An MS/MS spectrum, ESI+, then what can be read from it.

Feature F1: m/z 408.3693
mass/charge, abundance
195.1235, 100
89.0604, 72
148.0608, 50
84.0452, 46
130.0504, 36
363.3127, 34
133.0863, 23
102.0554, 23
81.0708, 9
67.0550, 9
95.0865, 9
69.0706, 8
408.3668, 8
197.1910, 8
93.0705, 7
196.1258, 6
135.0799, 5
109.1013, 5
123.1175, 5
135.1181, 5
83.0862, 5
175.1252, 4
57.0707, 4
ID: The ion is C22H50NO5+. This ion alone may not settle the call. Confidence 0.92. tR 22.7 min.
Assigned peaks: m/z 408.3668 C22H50NO5+ precursor; m/z 363.3127 C20H43O5+ (C2H7N lost); m/z 197.1910 C13H25O+; m/z 195.1235 C8H19O5+; m/z 135.1181 C10H15+; m/z 123.1175 C9H15+; m/z 109.1013 C8H13+; m/z 102.0554 C4H8NO2+; m/z 95.0865 C7H11+; m/z 93.0705 C7H9+; m/z 84.0452 C4H6NO+; m/z 83.0862 C6H11+; m/z 81.0708 C6H9+; m/z 69.0706 C5H9+; m/z 67.0550 C5H7+; m/z 57.0707 C4H9+

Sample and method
Species: Cyrtopodium glutiniferum
Instrument: Q Exactive Plus
Preparation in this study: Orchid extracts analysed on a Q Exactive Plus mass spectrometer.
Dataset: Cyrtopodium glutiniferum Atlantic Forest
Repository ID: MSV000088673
